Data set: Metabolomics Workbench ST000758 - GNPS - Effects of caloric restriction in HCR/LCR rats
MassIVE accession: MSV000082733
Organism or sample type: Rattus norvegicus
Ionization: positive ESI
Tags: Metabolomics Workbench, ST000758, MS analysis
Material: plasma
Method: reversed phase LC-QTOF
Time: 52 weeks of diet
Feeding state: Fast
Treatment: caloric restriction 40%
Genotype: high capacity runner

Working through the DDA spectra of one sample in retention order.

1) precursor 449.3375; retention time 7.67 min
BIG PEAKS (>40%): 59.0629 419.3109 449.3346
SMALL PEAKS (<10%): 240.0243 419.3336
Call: No annotation.

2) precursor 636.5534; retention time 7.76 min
BIG PEAKS (>40%): 601.5198 [C39H69O4+]
MID-SIZE PEAKS (10-40%): 337.2751 [C21H37O3+] 339.2907 [C21H39O3+] 636.5583 [C39H74NO5+ (precursor)]
SMALL PEAKS (<10%): 619.5300 [C39H71O5+]
Call: Ion C39H74NO5+, likely [M+NH4]+ of C39H70O5; structure open. Class: Glycerolipids.

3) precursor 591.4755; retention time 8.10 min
BIG PEAKS (>40%): 369.3516 [C27H45+]
MID-SIZE PEAKS (10-40%): 429.3684 591.4837 [C40H63O3+ (precursor)]
SMALL PEAKS (<10%): 147.1203 149.1361 161.1338 [C12H17+] 200.2323 203.1859 223.1345 [C13H19O3+] 229.1885 369.3858 445.3689 [C29H49O3+]
Call: Ion formula C40H63O3+; adduct and structure open. Another ion of the same compound would help confirm this.

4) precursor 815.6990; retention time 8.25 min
BIG PEAKS (>40%): 184.0735 [C5H15NO4P+] 815.6954 [C47H96N2O6P+ (precursor)]
SMALL PEAKS (<10%): 125.0002 [C2H6O4P+] 797.6875 [C47H94N2O5P+] 813.0750
Call: SM 42:1;O2, C47H95N2O6P, [M+H]+; sphingomyelin by its class-specific fragments.

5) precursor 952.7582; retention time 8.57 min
BIG PEAKS (>40%): 952.7505 [C57H103NNaO8+ (precursor)]
MID-SIZE PEAKS (10-40%): 575.5008 917.7220
SMALL PEAKS (<10%): 307.2055 513.3666 577.5186 599.5023 601.5192 607.4883 623.4922 625.5125 635.4539 637.4827 [C39H66NaO5+] 661.4841 663.5005 727.5530 767.6129 [C47H84NaO6+] 769.5732 851.6903 889.7465 899.7137 909.7030 909.7347 917.7662 934.7428 935.7460 949.7432
Call: Ion formula C57H103NNaO8+; adduct and structure open. Another ion of the same compound would help confirm this.

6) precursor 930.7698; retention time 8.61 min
BIG PEAKS (>40%): 930.7703 [C57H104NO8+ (precursor)]
MID-SIZE PEAKS (10-40%): 601.5174 [C39H69O4+] 613.4810 [C39H65O5+] 771.6086 [C48H83O7+] 877.7247 [C57H97O6+] 895.7349 [C57H99O7+]
SMALL PEAKS (<10%): 277.2213 283.2100 313.2794 369.3515 [C27H45+] 477.3553 489.3578 [C30H49O5+] 491.3671 [C37H47+] 493.3830 [C37H49+] 505.3977 507.4087 531.4025 [C33H55O5+] 575.4932 576.5033 [C36H66NO4+] 577.5182 [C37H69O4+] 578.5187 615.4907 [C38H65NO5+•] 615.5133 617.5253 639.4838 [C37H67O8+] 657.5186 745.5988 [C46H81O7+] 781.6294 795.6347 826.5314 829.7144 867.7670 872.6971 [C53H94NO8+] 912.7619 [C57H102NO7+] 913.7051 913.7571
Call: Ion formula C57H104NO8+; adduct and structure open. Class: Glycerolipids.

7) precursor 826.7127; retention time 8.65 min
BIG PEAKS (>40%): 646.6434 [C47H82+•] 808.6996 [C49H94NO7+] 826.7005
MID-SIZE PEAKS (10-40%): 264.2684 [C18H34N+] 664.6610 [C43H86NO3+] 766.6298 [C46H86O8+•]
SMALL PEAKS (<10%): 391.2852 [C24H39O4+] 628.6385 [C43H82NO+] 766.6053 766.6586 [C46H88NO7+] 808.6053
Call: Ion C49H96NO8+, likely [M+H]+ of C49H95NO8; structure open. Class: Sphingolipids.

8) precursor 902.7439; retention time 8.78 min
BIG PEAKS (>40%): 902.7348 [C55H100NO8+ (precursor)]
MID-SIZE PEAKS (10-40%): 575.5024 [C37H67O4+] 605.4762 [C37H65O6+] 629.4761 [C39H65O6+]
SMALL PEAKS (<10%): 293.2116 [C18H29O3+] 549.4821 577.5103 631.4871 815.6912 849.6828 867.7106 885.7063
Call: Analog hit: TG 50:4;O2 | [M+NH4]+ | delta +26.0157 | +C2H2. Ion C55H100NO8+, neutral C55H96O8. The scaffold is a hypothesis.

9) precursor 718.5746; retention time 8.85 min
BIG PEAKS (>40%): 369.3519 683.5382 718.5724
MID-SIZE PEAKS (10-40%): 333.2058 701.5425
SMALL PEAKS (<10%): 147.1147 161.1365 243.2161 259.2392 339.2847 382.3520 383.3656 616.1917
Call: Ion formula C45H77NNaO4+; adduct and structure open. Another ion of the same compound would help confirm this.

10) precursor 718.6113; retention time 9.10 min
BIG PEAKS (>40%): 381.3524 [C28H45+] 683.5731 [C48H75O2+]
MID-SIZE PEAKS (10-40%): 383.3681 [C28H47+] 718.6099 [C48H80NO3+ (precursor)]
SMALL PEAKS (<10%): 147.1163 161.1343 175.1487 203.1799 257.2284 [C19H29+] 297.2578 [C22H33+] 303.2323 [C20H31O2+] 369.3500 [C27H45+] 379.3379 [C28H43+]
Call: Ion C48H80NO3+, likely [M+NH4]+ of C48H76O3; structure open.

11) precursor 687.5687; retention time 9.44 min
BIG PEAKS (>40%): 369.3525 [C27H45+] 687.5689 [C47H75O3+ (precursor)]
MID-SIZE PEAKS (10-40%): 319.2270 [C20H31O3+]
SMALL PEAKS (<10%): 147.1165 161.1328 301.2159 [C20H29O2+] 384.3716
Call: Ion formula C47H75O3+; adduct and structure open. Another ion of the same compound would help confirm this.

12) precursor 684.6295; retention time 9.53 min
BIG PEAKS (>40%): 369.3507 [C27H45+]
MID-SIZE PEAKS (10-40%): 649.5933 [C45H77O2+]
SMALL PEAKS (<10%): 367.3365 [C27H43+] 368.3392 371.3630 467.4146 667.5973
Call: Lipid CE 18:1;O (C45H78O3, [M+NH4]+); chains and positions are not fixed.
